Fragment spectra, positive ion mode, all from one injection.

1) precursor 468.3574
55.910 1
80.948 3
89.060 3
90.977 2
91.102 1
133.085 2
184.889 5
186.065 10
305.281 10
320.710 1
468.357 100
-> Unknown. Retention time: 8.6 min.

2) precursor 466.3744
57.070 38 [C4H9+]
69.070 4 [C5H9+]
71.086 36 [C5H11+]
73.029 67 [C3H5O2+]
85.101 19 [C6H13+]
89.060 100
133.086 65
168.909 6
177.113 7
184.890 5
187.088 5
239.149 41 [C10H23O6+]
296.993 5
421.352 11 [C23H49O6+]
439.741 5
-> Likely formula C24H48O7 ([M+NH4]+, ion C24H52NO7+). Likely class: Carboxylic acids and derivatives. Confidence 0.90. Retention time: 8.0 min.
Possible structures for C24H48O7 [M+NH4]+ (probability): CCCCCCCCCCCCCC(=O)OCCOCCOCCOCCOCCO (0.07); CCCCCCCCCCCCCOCCOCCOCCOCCOCCOC=O (in silico) (0.07); CCCCCCCCCCCCOCCOCCOCCOCCOCCOC(C)=O (0.04); none of these (0.82)

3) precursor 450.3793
57.070 19 [C4H9+]
71.086 30 [C5H11+]
73.029 67 [C3H5O2+]
78.952 4
80.948 9
85.101 20 [C6H13+]
89.060 100
90.977 9
133.086 34
184.889 31
195.122 49 [C8H19O5+]
215.120 5
268.018 6
403.874 5
405.356 21 [C23H49O5+]
439.840 6
-> Likely formula C24H48O6 ([M+NH4]+, ion C24H52NO6+). Likely class: Carboxylic acids and derivatives. Confidence 0.96. Retention time: 8.6 min.
Possible structures for C24H48O6 [M+NH4]+ (probability): CCCCCCCCCCCCCCCOCCOCCOCCOCCOC=O (in silico) (0.20); none of these (0.80)

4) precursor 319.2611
80.948 15
113.060 30 [C6H9O2+]
156.855 6
319.261 100 [C19H36NaO2+ precursor]
-> The ion is C19H36NaO2+. This ion alone may not settle the call. Confidence 0.95. Retention time: 7.8 min.

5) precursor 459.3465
69.070 9 [C5H9+]
81.070 10 [C6H9+]
83.086 6 [C6H11+]
95.086 9 [C7H11+]
97.101 6 [C7H13+]
107.085 5 [C8H11+]
109.101 6 [C8H13+]
149.096 12 [C10H13O+]
163.112 5 [C11H15O+]
165.091 100 [C10H13O2+]
166.094 5
177.091 9 [C11H13O2+]
191.107 9 [C12H15O2+]
199.112 7 [C14H15O+]
203.107 7 [C13H15O2+]
205.122 17 [C13H17O2+]
413.343 5
441.335 11 [C29H45O3+]
-> The ion is C29H47O4+. Confidence 1.00. Retention time: 7.8 min.

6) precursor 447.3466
90.977 8
151.076 100 [C9H11O2+]
152.079 7
177.091 11 [C11H13O2+]
184.889 7
191.107 40 [C12H15O2+]
205.122 11 [C13H17O2+]
429.336 6 [C28H45O3+]
447.346 5 [C28H47O4+ precursor]
-> The ion is C28H47O4+. Confidence 0.98. Retention time: 8.1 min.

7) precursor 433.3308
137.060 51 [C8H9O2+]
163.075 19 [C10H11O2+]
177.091 100 [C11H13O2+]
178.095 5
191.107 35 [C12H15O2+]
415.320 8 [C27H43O3+]
-> The ion is C27H45O4+. Likely class: Prenol lipids. Confidence 1.00. Retention time: 7.9 min.

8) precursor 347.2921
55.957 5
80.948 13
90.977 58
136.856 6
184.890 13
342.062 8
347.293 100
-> Unknown. Retention time: 8.3 min.

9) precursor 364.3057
57.070 24 [C4H9+]
71.086 23 [C5H11+]
73.029 100 [C3H5O2+]
80.948 12
82.945 4
85.101 11 [C6H13+]
89.060 54
90.977 13
133.086 18
151.097 59 [C6H15O4+]
319.285 5 [C18H39O4+]
-> The ion is C19H42NO5+. Confidence 0.99. Retention time: 7.7 min.

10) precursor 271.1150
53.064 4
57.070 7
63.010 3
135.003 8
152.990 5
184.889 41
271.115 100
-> Unassigned. Retention time: 8.6 min.

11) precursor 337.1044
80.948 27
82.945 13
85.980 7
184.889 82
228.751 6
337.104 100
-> Unknown. Retention time: 8.3 min.

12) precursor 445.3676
55.055 5 [C4H7+]
57.070 7 [C4H9+]
69.070 23 [C5H9+]
81.070 9 [C6H9+]
83.086 16 [C6H11+]
95.086 7 [C7H11+]
97.101 9 [C7H13+]
109.101 4 [C8H13+]
149.097 6 [C10H13O+]
163.112 6 [C11H15O+]
165.091 100 [C10H13O2+]
166.095 5
175.112 4 [C12H15O+]
177.091 5 [C11H13O2+]
191.107 7 [C12H15O2+]
203.107 9 [C13H15O2+]
205.122 13 [C13H17O2+]
427.357 12 [C29H47O2+]
-> The ion is C29H49O3+. Confidence 1.00. Retention time: 8.0 min.

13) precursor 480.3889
57.070 34 [C4H9+]
71.086 31 [C5H11+]
73.029 61 [C3H5O2+]
80.948 9
82.980 5
85.101 18 [C6H13+]
89.060 100
90.977 8
127.119 5
133.086 62
139.981 5
144.833 4
177.113 8
183.965 4
184.888 6
239.149 31 [C10H23O6+]
390.360 5
435.367 9 [C24H51O6+]
-> Likely formula C25H50O7 ([M+NH4]+, ion C25H54NO7+). Confidence 0.93. Retention time: 8.3 min.
Possible structures for C25H50O7 [M+NH4]+ (probability): CCCCCCCCCCCCCCOCCOCCOCCOCCOCCOC=O (in silico) (0.11); CCCCCCCCCCCCCOCCOCCOCCOCCOCCOC(C)=O (0.05); none of these (0.84)

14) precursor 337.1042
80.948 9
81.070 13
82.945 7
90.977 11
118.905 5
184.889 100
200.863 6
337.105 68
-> No confident match or formula. Retention time: 8.6 min.

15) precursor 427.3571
57.070 6 [C4H9+]
69.070 25 [C5H9+]
81.070 5 [C6H9+]
83.086 11 [C6H11+]
95.086 6 [C7H11+]
97.101 7 [C7H13+]
111.117 4 [C8H15+]
149.096 7 [C10H13O+]
163.112 8 [C11H15O+]
165.091 100 [C10H13O2+]
166.095 5
177.091 6 [C11H13O2+]
191.107 8 [C12H15O2+]
203.107 5 [C13H15O2+]
205.122 10 [C13H17O2+]
427.357 6 [C29H47O2+ precursor]
-> The ion is C29H47O2+. Confidence 0.99. Retention time: 8.0 min.

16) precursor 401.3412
69.070 13 [C5H9+]
80.948 7
81.070 6 [C6H9+]
83.086 5 [C6H11+]
95.086 14 [C7H11+]
97.065 100 [C6H9O+]
107.085 5 [C8H11+]
109.065 93 [C7H9O+]
109.101 6 [C8H13+]
121.101 5 [C9H13+]
123.081 6 [C8H11O+]
123.117 5 [C9H15+]
184.888 7
283.262 5 [C18H35O2+]
299.236 16 [C21H31O+]
365.320 5 [C27H41+]
383.332 21 [C27H43O+]
401.341 52 [C27H45O2+ precursor]
-> The ion is C27H45O2+. Likely class: Steroids and steroid derivatives. Confidence 1.00. Retention time: 7.9 min.

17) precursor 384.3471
57.070 22 [C4H9+]
69.070 23 [C5H9+]
71.086 9 [C5H11+]
80.948 18
81.070 10 [C6H9+]
83.086 23 [C6H11+]
95.086 22 [C7H11+]
97.101 26 [C7H13+]
100.076 10 [C5H10NO+]
109.101 10 [C8H13+]
111.117 19 [C8H15+]
123.117 17 [C9H15+]
125.096 8 [C8H13O+]
135.117 18 [C10H15+]
184.889 8
303.305 17 [C22H39+]
321.314 27 [C22H41O+]
338.342 100 [C22H44NO+]
-> Likely formula C23H45NO3 ([M+H]+, ion C23H46NO3+). Confidence 0.93. Retention time: 8.3 min.
Possible structures for C23H45NO3 [M+H]+ (probability): 23-amino-23-oxotricosanoic acid, NC(=O)CCCCCCCCCCCCCCCCCCCCCC(=O)O (0.14); none of these (0.86)

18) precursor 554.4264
57.070 25 [C4H9+]
62.988 4
66.100 4
71.086 25 [C5H11+]
71.916 5
73.029 100 [C3H5O2+]
80.948 8
85.101 10 [C6H13+]
89.060 97 [C4H9O2+]
133.086 46 [C6H13O3+]
200.894 6
229.865 6
274.028 6
470.964 7
554.424 6 [C28H60NO9+ precursor]
-> Likely formula C28H56O9 ([M+NH4]+, ion C28H60NO9+). Confidence 0.97. Retention time: 7.9 min.
Possible structures for C28H56O9 [M+NH4]+ (probability): CCCCCCCCCCCCCC(=O)OCCOCCOCCOCCOCCOCCOCCO (0.25); none of these (0.75)

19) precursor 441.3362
81.070 15 [C6H9+]
90.977 12
93.070 5 [C7H9+]
95.086 19 [C7H11+]
97.065 9 [C6H9O+]
107.085 9 [C8H11+]
109.101 12 [C8H13+]
121.101 14 [C9H13+]
123.117 9 [C9H15+]
135.117 27 [C10H15+]
149.133 9 [C11H17+]
161.096 15 [C11H13O+]
173.096 10 [C12H13O+]
175.112 13 [C12H15O+]
305.247 25 [C20H33O2+]
395.330 17 [C28H43O+]
423.326 11 [C29H43O2+]
441.336 100 [C29H45O3+ precursor]
-> The ion is C29H45O3+. Confidence 1.00. Retention time: 7.8 min.

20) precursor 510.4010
57.070 22 [C4H9+]
71.086 39 [C5H11+]
73.029 62 [C3H5O2+]
80.948 7
85.101 23 [C6H13+]
89.060 100 [C4H9O2+]
90.977 10
91.927 5
107.967 9
133.086 51 [C6H13O3+]
177.112 8 [C8H17O4+]
227.057 4
283.174 9 [C12H27O7+]
-> Likely formula C26H52O8 ([M+NH4]+, ion C26H56NO8+). Confidence 0.98. Retention time: 7.9 min.
Possible structures for C26H52O8 [M+NH4]+ (probability): CCCCCCCCCCCCCOCCOCCOCCOCCOCCOCCOC=O (in silico) (0.05); CCCCCCCCCCCCCC(=O)OCCOCCOCCOCCOCCOCCO (0.05); none of these (0.90)

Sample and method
Source: Mus musculus
MS platform: Q Exactive
Preparation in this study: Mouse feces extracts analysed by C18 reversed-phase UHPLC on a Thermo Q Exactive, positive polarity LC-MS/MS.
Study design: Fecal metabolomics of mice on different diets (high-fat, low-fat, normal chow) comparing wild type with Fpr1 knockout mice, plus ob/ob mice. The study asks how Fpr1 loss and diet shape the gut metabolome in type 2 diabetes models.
Genotype: Fpr1 knockout
Material: feces
Medium: high-fat diet
Data set: SEED - Fpr1
Keywords: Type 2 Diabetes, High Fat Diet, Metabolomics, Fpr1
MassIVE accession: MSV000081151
